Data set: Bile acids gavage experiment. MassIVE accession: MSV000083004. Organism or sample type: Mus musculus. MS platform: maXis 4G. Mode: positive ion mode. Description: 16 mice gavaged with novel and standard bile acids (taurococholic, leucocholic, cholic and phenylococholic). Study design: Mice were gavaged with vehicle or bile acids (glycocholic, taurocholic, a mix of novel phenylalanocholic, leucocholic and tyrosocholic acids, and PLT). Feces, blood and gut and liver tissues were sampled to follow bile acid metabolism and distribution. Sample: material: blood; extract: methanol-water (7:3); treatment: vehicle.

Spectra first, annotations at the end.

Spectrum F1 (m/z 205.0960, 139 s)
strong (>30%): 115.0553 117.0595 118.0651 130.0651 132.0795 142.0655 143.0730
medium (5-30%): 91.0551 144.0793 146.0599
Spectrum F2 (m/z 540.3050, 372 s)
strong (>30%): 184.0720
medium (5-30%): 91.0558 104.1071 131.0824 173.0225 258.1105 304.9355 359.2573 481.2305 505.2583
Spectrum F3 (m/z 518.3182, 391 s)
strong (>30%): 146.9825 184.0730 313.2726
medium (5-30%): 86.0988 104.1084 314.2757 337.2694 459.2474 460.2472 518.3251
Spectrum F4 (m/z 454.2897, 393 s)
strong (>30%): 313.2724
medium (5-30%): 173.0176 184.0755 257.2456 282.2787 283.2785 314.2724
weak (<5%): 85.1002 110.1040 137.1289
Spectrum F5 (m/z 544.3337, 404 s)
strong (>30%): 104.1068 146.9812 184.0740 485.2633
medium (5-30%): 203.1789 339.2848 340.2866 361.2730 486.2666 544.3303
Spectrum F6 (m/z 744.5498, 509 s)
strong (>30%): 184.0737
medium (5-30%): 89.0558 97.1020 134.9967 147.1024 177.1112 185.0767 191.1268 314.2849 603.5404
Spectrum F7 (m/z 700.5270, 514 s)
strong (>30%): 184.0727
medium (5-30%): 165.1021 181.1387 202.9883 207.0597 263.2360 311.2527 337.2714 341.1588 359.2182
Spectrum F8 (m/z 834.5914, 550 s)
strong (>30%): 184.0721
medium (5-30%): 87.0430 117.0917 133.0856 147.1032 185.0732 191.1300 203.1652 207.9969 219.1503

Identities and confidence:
F1 (205.0960): Putatively Tryptophan (C11H12N2O2, [M+H]+): NC(Cc1c[nH]c2ccccc12)C(=O)O.
Annotated peaks: m/z 146.0599 C9H8NO+ (C2H5NO lost); m/z 143.0730 C10H9N+•; m/z 142.0655 C10H8N+ (CH5NO2 lost); m/z 130.0651 C9H8N+ indolylmethyl (quinolinium); m/z 118.0651 C8H8N+ from *c1c[nH]c2ccccc12; m/z 115.0553 C9H7+ (C2H6N2O2 lost); m/z 91.0551 C7H7+ (C4H6N2O2 lost)
F2 (540.3050): Lipid: LPC 20:6 (C28H46NO7P, [M+H]+).
Annotated peaks: m/z 359.2573 C23H35O3+ (C5H12NO4P lost); m/z 258.1105 C8H21NO6P+; m/z 104.1071 C5H14NO+
F3 (518.3182): Ion formula C24H50NNaO7P+; adduct and structure open. Likely class: Glycerophospholipids.
Annotated peaks: m/z 518.3251 C24H50NNaO7P+ (precursor); m/z 460.2472 C20H40NNaO7P+ (C4H10 lost); m/z 459.2474 C21H41NaO7P+ (C3H9N lost); m/z 337.2694 C19H38NaO3+ (C5H12NO4P lost); m/z 313.2726 C19H37O3+; m/z 146.9825 C2H5NaO4P+; m/z 104.1084 C5H14NO+
F4 (454.2897): Ion formula C21H45NO7P+; adduct and structure open. Likely class: Glycerophospholipids.
Annotated peaks: m/z 313.2724 C19H37O3+ (C2H8NO4P lost); m/z 282.2787 C18H36NO+ (C3H9O6P lost); m/z 85.1002 C6H13+
F5 (544.3337): Ion formula C26H52NNaO7P+; adduct and structure open. Likely class: Glycerophospholipids.
Annotated peaks: m/z 485.2633 C23H43NaO7P+ (C3H9N lost); m/z 146.9812 C2H5NaO4P+; m/z 104.1068 C5H14NO+
F6 (744.5498): Ion formula C41H79NO8P+; adduct and structure open. Likely class: Glycerophospholipids.
Annotated peaks: m/z 603.5404 C39H71O4+ (C2H8NO4P lost); m/z 314.2849 C22H36N+; m/z 191.1268 C9H19O4+; m/z 147.1024 C7H15O3+; m/z 97.1020 C7H13+
F7 (700.5270): Precursor ion composition C39H75NO7P+; no structure assigned.
Annotated peaks: m/z 359.2182 C15H36O7P+; m/z 263.2360 C18H31O+
F8 (834.5914): Lipid: PC 40:6 (C48H84NO8P, [M+H]+). Only the total of carbons and double bonds is known.
Annotated peaks: m/z 203.1652 C11H23O3+; m/z 191.1300 C12H17NO+•; m/z 117.0917 C6H13O2+; m/z 87.0430 C4H7O2+
